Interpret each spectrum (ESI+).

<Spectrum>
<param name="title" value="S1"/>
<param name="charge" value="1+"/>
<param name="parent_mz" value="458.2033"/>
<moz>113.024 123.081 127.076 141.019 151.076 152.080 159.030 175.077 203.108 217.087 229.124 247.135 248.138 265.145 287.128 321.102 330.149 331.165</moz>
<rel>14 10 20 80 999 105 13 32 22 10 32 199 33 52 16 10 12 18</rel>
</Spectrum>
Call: Ion C21H32NO10+, likely [M+NH4]+ of C21H28O10; structure open. Class: Organooxygen compounds. (p = 1.00). Retention time: 3.7 min.
Annotated peaks: 265.145 = C15H21O4+; 247.135 = C15H19O3+; 151.076 = C9H11O2+; 141.019 = C6H5O4+
Chance of each structure for C21H28O10 [M+NH4]+: gamma-CEHC glucuronide, Cc1c(OC2OC(C(=O)O)C(O)C(O)C2O)cc2c(c1C)OC(C)(CCC(=O)O)CC2: 45%; not listed: 55%

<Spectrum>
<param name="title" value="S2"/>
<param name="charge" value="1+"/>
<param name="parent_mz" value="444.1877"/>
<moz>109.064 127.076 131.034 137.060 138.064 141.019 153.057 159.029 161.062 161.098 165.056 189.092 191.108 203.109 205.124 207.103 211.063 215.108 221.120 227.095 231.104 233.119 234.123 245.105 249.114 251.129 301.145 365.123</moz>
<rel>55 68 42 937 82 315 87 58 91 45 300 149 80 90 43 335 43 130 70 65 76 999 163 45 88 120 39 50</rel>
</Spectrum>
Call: Ion C20H30NO10+, likely [M+NH4]+ of C20H26O10; structure open. (p = 0.94). Retention time: 3.5 min.
Annotated peaks: 365.123 = C18H21O8+ loss of C2H9NO2; 251.129 = C14H19O4+; 249.114 = C14H17O4+; 245.105 = C11H17O6+; 233.119 = C14H17O3+; 231.104 = C14H15O3+; 221.120 = C13H17O3+; 215.108 = C14H15O2+; 207.103 = C12H15O3+; 205.124 = C13H17O2+; 203.109 = C13H15O2+; 191.108 = C12H15O2+; 189.092 = C12H13O2+; 165.056 = C9H9O3+; 159.029 = C6H7O5+; 141.019 = C6H5O4+; 137.060 = C8H9O2+; 131.034 = C5H7O4+; 127.076 = C7H11O2+
Chance of each structure for C20H26O10 [M+NH4]+: delta-CEHC glucuronide, Cc1cc(OC2OC(C(=O)O)C(O)C(O)C2O)cc2c1OC(C)(CCC(=O)O)CC2: 13%; not listed: 87%

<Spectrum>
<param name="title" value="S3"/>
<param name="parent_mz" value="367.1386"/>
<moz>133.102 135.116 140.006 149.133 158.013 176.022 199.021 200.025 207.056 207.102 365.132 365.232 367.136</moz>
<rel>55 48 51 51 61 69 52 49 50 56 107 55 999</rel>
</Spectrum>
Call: Unassigned. Retention time: 4.6 min.

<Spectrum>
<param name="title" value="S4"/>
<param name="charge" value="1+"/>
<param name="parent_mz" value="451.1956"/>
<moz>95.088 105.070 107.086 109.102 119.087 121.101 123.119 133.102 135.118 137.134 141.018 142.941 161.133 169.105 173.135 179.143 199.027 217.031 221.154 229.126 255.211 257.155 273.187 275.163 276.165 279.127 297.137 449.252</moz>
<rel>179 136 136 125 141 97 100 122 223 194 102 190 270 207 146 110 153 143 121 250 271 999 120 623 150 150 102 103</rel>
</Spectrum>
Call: Ion C21H32NaO9+, likely [M+Na]+ of C21H32O9; structure open. (p = 0.93). Retention time: 4.4 min.
Annotated peaks: 297.137 = C15H21O6+; 275.163 = C15H24NaO3+; 273.187 = C18H25O2+; 257.155 = C17H21O2+; 173.135 = C13H17+; 161.133 = C12H17+; 141.018 = C4H6NaO4+; 137.134 = C10H17+; 135.118 = C10H15+; 133.102 = C10H13+; 121.101 = C9H13+; 109.102 = C8H13+; 107.086 = C8H11+; 105.070 = C8H9+

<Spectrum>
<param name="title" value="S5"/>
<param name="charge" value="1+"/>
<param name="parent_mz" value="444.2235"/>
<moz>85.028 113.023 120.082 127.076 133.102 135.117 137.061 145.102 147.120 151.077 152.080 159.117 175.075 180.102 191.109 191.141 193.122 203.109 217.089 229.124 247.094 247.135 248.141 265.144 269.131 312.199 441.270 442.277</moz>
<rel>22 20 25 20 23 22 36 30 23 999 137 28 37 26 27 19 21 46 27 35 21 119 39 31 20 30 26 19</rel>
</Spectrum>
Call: Ion C21H34NO9+, likely [M+NH4]+ of C21H30O9; structure open. (p = 0.94). Retention time: 3.7 min.
Annotated peaks: 247.135 = C15H19O3+; 203.109 = C13H15O2+; 151.077 = C9H11O2+
Chance of each structure for C21H30O9 [M+NH4]+: gamma-CEHC Glc, Cc1c(OC2OC(CO)C(O)C(O)C2O)cc2c(c1C)OC(C)(CCC(=O)O)CC2: 37%; not listed: 63%

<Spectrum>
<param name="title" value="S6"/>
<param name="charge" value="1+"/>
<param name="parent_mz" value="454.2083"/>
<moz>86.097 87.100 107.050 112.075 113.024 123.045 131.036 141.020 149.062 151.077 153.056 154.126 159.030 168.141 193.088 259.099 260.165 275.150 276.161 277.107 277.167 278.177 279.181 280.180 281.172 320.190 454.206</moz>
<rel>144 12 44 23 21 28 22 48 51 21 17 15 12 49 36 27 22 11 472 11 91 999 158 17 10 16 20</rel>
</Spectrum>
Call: Ion C22H32NO9+, likely [M+H]+ of C22H31NO9; structure open. (p = 0.95). Retention time: 3.8 min.
Annotated peaks: 454.206 = C22H32NO9+ (precursor); 278.177 = C16H24NO3+; 276.161 = C16H22NO3+; 149.062 = C9H9O2+; 141.020 = C6H5O4+; 107.050 = C7H7O+; 86.097 = C5H12N+
Chance of each structure for C22H31NO9 [M+H]+: O=C(O)C1OC(Oc2cc(CCCCC(=O)N3CCCCC3)ccc2O)C(O)C(O)C1O (in silico): 12%; O=C(O)C1OC(Oc2ccc(CCCCC(=O)N3CCCCC3)cc2O)C(O)C(O)C1O (in silico): 10%; not listed: 78%

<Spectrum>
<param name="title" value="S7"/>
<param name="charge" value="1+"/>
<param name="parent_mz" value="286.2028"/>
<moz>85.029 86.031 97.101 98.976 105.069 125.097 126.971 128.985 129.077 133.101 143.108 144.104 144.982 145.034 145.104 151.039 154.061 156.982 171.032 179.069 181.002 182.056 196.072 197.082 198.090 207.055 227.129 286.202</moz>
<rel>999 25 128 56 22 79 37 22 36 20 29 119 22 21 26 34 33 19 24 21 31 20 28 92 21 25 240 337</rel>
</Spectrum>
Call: Fragments are those of a acylcarnitine. Mass fits CAR 8:1, C15H27NO4, as [M+H]+. Retention time: 3.6 min.
Annotated peaks: 286.202 = C15H28NO4+ (precursor); 227.129 = C12H19O4+ loss of C3H9N; 144.104 = C7H14NO2+; 125.097 = C8H13O+; 97.101 = C7H13+; 85.029 = C4H5O2+

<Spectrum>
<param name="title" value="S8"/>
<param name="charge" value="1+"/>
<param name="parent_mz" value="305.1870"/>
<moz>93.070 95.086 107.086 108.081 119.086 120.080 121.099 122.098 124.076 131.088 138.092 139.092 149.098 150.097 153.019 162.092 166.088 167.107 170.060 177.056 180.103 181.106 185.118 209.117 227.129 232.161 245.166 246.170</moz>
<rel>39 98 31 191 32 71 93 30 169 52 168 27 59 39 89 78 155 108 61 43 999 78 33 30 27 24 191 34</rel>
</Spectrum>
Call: Ion formula C17H25N2O3+; adduct and structure open. (p = 0.98). Retention time: 3.7 min.
Annotated peaks: 245.166 = C15H21N2O+ loss of C2H4O2; 180.103 = C10H14NO2+; 177.056 = C10H9O3+; 167.107 = C10H15O2+; 162.092 = C10H12NO+; 149.098 = C10H13O+; 138.092 = C8H12NO+; 124.076 = C7H10NO+; 108.081 = C7H10N+; 95.086 = C7H11+

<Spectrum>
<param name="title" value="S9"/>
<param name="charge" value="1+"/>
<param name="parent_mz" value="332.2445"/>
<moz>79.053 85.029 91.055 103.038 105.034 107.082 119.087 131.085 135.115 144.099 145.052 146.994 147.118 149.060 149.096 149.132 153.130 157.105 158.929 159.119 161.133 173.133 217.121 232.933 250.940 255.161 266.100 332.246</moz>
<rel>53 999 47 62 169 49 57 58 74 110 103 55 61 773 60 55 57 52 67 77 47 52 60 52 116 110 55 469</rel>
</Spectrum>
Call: Ion formula C17H34NO5+; adduct and structure open. (p = 1.00). Retention time: 4.2 min.
Annotated peaks: 332.246 = C17H34NO5+ (precursor); 255.161 = C14H23O4+ loss of C3H11NO; 173.133 = C13H17+; 161.133 = C12H17+; 149.096 = C10H13O+; 149.060 = C9H9O2+; 147.118 = C11H15+; 131.085 = C10H11+; 119.087 = C9H11+; 105.034 = C7H5O+; 91.055 = C7H7+; 85.029 = C4H5O2+

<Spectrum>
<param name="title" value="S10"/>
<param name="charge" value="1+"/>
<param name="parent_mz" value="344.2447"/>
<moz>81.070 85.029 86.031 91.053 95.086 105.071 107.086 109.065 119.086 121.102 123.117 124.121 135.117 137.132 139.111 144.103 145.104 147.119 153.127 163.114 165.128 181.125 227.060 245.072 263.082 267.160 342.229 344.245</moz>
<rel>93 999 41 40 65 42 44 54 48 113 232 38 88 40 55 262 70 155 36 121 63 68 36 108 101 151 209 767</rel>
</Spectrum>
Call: Lipid: CAR 11:1;O (C18H33NO5, [M+H]+). Retention time: 3.5 min.
Annotated peaks: 344.245 = C18H34NO5+ (precursor); 267.160 = C15H23O4+ loss of C3H11NO; 181.125 = C11H17O2+; 165.128 = C11H17O+; 163.114 = C11H15O+; 144.103 = C7H14NO2+; 135.117 = C10H15+; 123.117 = C9H15+; 121.102 = C9H13+; 119.086 = C9H11+; 109.065 = C7H9O+; 107.086 = C8H11+; 105.071 = C8H9+; 95.086 = C7H11+; 85.029 = C4H5O2+; 81.070 = C6H9+

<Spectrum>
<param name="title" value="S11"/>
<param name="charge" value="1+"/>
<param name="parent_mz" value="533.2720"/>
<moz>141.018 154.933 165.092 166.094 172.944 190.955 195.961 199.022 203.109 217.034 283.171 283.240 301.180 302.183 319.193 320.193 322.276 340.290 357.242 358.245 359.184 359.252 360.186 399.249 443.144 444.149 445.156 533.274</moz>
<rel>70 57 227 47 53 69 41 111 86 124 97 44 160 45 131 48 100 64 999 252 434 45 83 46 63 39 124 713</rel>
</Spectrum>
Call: Ion C27H42NaO9+, likely [M+Na]+ of C27H42O9; structure open. Class: Steroids and steroid derivatives. (p = 0.92). Retention time: 4.6 min.
Annotated peaks: 533.274 = C27H42NaO9+ (precursor); 359.184 = C19H28NaO5+; 357.242 = C21H34NaO3+; 319.193 = C19H27O4+; 283.171 = C19H23O2+; 217.034 = C6H10NaO7+; 199.022 = C6H8NaO6+; 165.092 = C10H13O2+; 141.018 = C6H5O4+
Chance of each structure for C27H42O9 [M+Na]+: 17alpha-hydroxypregnanolone glucuronide, CC(=O)C1(O)CCC2C3CCC4CC(OC5OC(C(=O)O)C(O)C(O)C5O)CCC4(C)C3CCC21C: 18%; CC12CCC(O)CC1CCC1C2CCC2(C)C(C(=O)COC3OC(C(=O)O)C(O)C(O)C3O)CCC12: 6%; CC12CCC(OC3OC(C(=O)O)C(O)C(O)C3O)CC1CCC1C2CCC2(C)C(C(=O)CO)CCC12: 4%; not listed: 72%

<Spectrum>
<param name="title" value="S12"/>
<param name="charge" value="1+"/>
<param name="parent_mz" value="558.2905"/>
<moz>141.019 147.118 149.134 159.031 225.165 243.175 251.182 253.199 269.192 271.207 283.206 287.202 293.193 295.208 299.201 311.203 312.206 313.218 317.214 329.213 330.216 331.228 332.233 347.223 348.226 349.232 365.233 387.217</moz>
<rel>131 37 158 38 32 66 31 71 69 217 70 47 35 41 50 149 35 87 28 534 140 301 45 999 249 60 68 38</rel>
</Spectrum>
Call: Ion C27H44NO11+, likely [M+NH4]+ of C27H40O11; structure open. (p = 0.97). Retention time: 4.0 min.
Annotated peaks: 365.233 = C21H33O5+; 347.223 = C21H31O4+; 331.228 = C21H31O3+; 329.213 = C21H29O3+; 313.218 = C21H29O2+; 299.201 = C20H27O2+; 295.208 = C21H27O+; 287.202 = C19H27O2+; 283.206 = C20H27O+; 271.207 = C19H27O+; 269.192 = C19H25O+; 243.175 = C17H23O+; 149.134 = C11H17+; 141.019 = C6H5O4+
Chance of each structure for C27H40O11 [M+NH4]+: CC12CCC(OC3OC(C(=O)O)C(O)C(O)C3O)CC1CCC1C2C(=O)CC2(C)C1CCC2(O)C(=O)CO: 19%; CC12CCC(O)CC1CCC1C2C(=O)CC2(C)C1CCC2(O)C(=O)COC1OC(C(=O)O)C(O)C(O)C1O: 19%; Tetrahydroaldosterone-3-glucuronide, CC12CCC(OC3OC(C(=O)O)C(O)C(O)C3O)CC1CCC1C2C2CC3(C(O)O2)C(C(=O)CO)CCC13: 3%; not listed: 59%

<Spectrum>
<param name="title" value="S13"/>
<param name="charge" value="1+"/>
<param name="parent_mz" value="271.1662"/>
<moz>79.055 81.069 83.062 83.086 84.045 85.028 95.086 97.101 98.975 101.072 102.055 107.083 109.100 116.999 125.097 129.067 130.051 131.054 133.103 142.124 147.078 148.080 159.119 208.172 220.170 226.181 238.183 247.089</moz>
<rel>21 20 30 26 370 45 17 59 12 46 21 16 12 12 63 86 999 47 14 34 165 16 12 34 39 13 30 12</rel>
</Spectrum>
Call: Ion C13H23N2O4+, likely [M+H]+ of C13H22N2O4; structure open. (p = 0.93). Retention time: 3.5 min.
Annotated peaks: 147.078 = C5H11N2O3+; 130.051 = C5H8NO3+; 129.067 = C5H9N2O2+; 125.097 = C8H13O+; 101.072 = C4H9N2O+; 97.101 = C7H13+; 85.028 = C4H5O2+; 84.045 = C4H6NO+

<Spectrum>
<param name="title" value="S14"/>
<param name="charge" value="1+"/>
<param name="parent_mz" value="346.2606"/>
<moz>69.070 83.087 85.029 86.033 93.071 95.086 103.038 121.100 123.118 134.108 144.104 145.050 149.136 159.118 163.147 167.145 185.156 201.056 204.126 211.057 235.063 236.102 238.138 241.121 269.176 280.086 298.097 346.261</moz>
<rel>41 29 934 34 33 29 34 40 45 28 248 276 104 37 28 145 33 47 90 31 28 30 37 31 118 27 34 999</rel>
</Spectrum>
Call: CAR 11:0;O, C18H35NO5, [M+H]+; acylcarnitine by its class-specific fragments. Retention time: 4.4 min.
Annotated peaks: 346.261 = C18H36NO5+ (precursor); 269.176 = C15H25O4+ loss of C3H11NO; 167.145 = C11H19O+; 145.050 = C6H9O4+; 144.104 = C7H14NO2+; 123.118 = C9H15+; 85.029 = C4H5O2+; 69.070 = C5H9+

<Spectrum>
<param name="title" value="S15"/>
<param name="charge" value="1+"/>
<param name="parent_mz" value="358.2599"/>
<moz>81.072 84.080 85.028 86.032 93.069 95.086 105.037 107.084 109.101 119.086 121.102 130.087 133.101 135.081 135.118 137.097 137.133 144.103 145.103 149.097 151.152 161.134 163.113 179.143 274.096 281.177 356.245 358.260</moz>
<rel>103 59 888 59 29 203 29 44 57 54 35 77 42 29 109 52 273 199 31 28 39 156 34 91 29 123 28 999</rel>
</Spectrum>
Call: Lipid: CAR 12:1;O (C19H35NO5, [M+H]+). Retention time: 4.2 min.
Annotated peaks: 358.260 = C19H36NO5+ (precursor); 281.177 = C16H25O4+ loss of C3H11NO; 179.143 = C12H19O+; 161.134 = C12H17+; 144.103 = C7H14NO2+; 137.133 = C10H17+; 137.097 = C9H13O+; 135.118 = C10H15+; 133.101 = C10H13+; 130.087 = C6H12NO2+; 119.086 = C9H11+; 109.101 = C8H13+; 95.086 = C7H11+; 85.028 = C4H5O2+; 84.080 = C5H10N+

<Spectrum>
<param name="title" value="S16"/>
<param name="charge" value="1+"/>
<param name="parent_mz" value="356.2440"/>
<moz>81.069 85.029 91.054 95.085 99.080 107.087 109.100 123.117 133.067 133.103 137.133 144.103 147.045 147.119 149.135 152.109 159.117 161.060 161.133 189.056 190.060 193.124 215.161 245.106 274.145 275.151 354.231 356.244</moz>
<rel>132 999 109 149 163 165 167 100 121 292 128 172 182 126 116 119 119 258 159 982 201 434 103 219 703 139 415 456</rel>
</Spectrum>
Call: Lipid: CAR 12:2;O (C19H33NO5, [M+H]+). Retention time: 4.1 min.
Annotated peaks: 356.244 = C19H34NO5+ (precursor); 193.124 = C12H17O2+; 189.056 = C11H9O3+; 161.133 = C12H17+; 161.060 = C10H9O2+; 159.117 = C12H15+; 152.109 = C9H14NO+; 147.045 = C9H7O2+; 144.103 = C7H14NO2+; 137.133 = C10H17+; 123.117 = C9H15+; 107.087 = C8H11+; 99.080 = C6H11O+; 95.085 = C7H11+; 91.054 = C7H7+; 85.029 = C4H5O2+

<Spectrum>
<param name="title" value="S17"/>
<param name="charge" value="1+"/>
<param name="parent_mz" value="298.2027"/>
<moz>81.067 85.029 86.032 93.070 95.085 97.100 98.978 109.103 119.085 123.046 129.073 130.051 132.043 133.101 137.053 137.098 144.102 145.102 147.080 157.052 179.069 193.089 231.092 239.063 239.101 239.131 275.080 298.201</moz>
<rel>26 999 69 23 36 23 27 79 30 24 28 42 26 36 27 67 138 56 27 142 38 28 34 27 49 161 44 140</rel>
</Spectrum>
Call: CAR 9:2, C16H27NO4, [M+H]+; acylcarnitine by its class-specific fragments. Retention time: 3.8 min.
Annotated peaks: 298.201 = C16H28NO4+ (precursor); 145.102 = C11H13+; 144.102 = C7H14NO2+; 137.098 = C9H13O+; 130.051 = C5H8NO3+; 109.103 = C8H13+; 85.029 = C4H5O2+

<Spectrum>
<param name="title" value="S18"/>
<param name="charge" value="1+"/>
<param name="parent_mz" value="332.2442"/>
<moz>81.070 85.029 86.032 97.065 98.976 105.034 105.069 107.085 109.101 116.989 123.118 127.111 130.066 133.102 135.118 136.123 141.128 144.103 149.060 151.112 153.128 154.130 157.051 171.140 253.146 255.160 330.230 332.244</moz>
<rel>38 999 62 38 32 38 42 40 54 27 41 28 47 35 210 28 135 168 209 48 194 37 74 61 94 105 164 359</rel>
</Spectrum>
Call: acylcarnitine; CAR 10:0;O; C17H33NO5; [M+H]+. Retention time: 3.7 min.
Annotated peaks: 332.244 = C17H34NO5+ (precursor); 255.160 = C14H23O4+ loss of C3H11NO; 157.051 = C7H9O4+; 153.128 = C10H17O+; 151.112 = C10H15O+; 149.060 = C9H9O2+; 144.103 = C7H14NO2+; 141.128 = C9H17O+; 135.118 = C10H15+; 130.066 = C9H8N+; 123.118 = C9H15+; 109.101 = C8H13+; 105.069 = C8H9+; 85.029 = C4H5O2+

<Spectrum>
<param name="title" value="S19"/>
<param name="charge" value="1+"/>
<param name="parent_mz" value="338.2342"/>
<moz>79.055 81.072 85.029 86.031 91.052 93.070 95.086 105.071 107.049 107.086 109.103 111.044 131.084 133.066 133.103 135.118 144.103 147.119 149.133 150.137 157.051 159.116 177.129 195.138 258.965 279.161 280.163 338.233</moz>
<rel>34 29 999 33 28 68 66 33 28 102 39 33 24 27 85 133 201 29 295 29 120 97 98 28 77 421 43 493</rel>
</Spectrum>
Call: acylcarnitine; CAR 12:3; C19H31NO4; [M+H]+. Retention time: 4.5 min.
Annotated peaks: 338.233 = C19H32NO4+ (precursor); 279.161 = C16H23O4+ loss of C3H9N; 177.129 = C12H17O+; 157.051 = C7H9O4+; 149.133 = C11H17+; 144.103 = C7H14NO2+; 135.118 = C10H15+; 107.086 = C8H11+; 95.086 = C7H11+; 93.070 = C7H9+; 85.029 = C4H5O2+

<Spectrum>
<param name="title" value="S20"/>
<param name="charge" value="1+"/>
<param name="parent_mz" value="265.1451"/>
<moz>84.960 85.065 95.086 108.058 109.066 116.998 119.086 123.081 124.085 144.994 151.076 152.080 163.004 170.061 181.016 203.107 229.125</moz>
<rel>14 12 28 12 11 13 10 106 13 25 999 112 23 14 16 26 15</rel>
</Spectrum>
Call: Gamma-CEHC, C15H20O4, [M+H]+, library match (level 2). SMILES Cc1c(O)cc2c(c1C)OC(C)(CCC(=O)O)CC2. Retention time: 3.8 min.
Annotated peaks: 229.125 = C15H17O2+ loss of 2 H2O; 203.107 = C13H15O2+ loss of C2H6O2; 151.076 = C9H11O2+; 123.081 = C8H11O+; 95.086 = C7H11+

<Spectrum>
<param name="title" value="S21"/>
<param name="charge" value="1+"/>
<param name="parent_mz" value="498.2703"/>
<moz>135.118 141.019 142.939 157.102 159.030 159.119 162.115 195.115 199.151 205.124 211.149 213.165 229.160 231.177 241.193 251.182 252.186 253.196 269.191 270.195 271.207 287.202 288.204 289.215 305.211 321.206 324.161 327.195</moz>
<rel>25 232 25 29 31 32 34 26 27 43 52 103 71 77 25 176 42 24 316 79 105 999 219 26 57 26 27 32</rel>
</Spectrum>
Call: Ion C25H40NO9+, likely [M+NH4]+ of C25H36O9; structure open. (p = 0.96). Retention time: 4.3 min.
Annotated peaks: 305.211 = C19H29O3+; 287.202 = C19H27O2+; 271.207 = C19H27O+; 269.191 = C19H25O+; 251.182 = C19H23+; 231.177 = C16H23O+; 229.160 = C16H21O+; 213.165 = C16H21+; 211.149 = C16H19+; 205.124 = C13H17O2+; 141.019 = C6H5O4+
Chance of each structure for C25H36O9 [M+NH4]+: 11-Oxo-androsterone glucuronide, CC12CC(=O)C3C(CCC4CC(OC5OC(C(=O)O)C(O)C(O)C5O)CCC43C)C1CCC2=O: 14%; not listed: 86%

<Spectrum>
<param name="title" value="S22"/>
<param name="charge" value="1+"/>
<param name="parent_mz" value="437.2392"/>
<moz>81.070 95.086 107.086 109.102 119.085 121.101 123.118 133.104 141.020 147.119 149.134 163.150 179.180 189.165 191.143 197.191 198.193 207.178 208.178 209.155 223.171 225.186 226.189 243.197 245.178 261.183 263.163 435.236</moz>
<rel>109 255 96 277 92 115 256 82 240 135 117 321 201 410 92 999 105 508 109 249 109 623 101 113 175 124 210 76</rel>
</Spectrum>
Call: Ion C20H37O10+, likely [M+H]+ of C20H36O10; structure open. Class: Fatty Acyls. (p = 0.96). Retention time: 4.5 min.
Annotated peaks: 243.197 = C14H27O3+; 225.186 = C14H25O2+; 223.171 = C14H23O2+; 209.155 = C13H21O2+; 197.191 = C13H25O+; 191.143 = C13H19O+; 189.165 = C14H21+; 179.180 = C13H23+; 163.150 = C12H19+; 149.134 = C11H17+; 147.119 = C11H15+; 141.020 = C6H5O4+; 123.118 = C9H15+; 121.101 = C9H13+; 109.102 = C8H13+; 107.086 = C8H11+; 95.086 = C7H11+; 81.070 = C6H9+

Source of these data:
Sample origin: Homo sapiens
MS platform: impact
Clinical group: type 1 diabetes
Method: C18 RP-UHPLC, positive mode, Bruker Maxis Impact
Material: Urine
Project: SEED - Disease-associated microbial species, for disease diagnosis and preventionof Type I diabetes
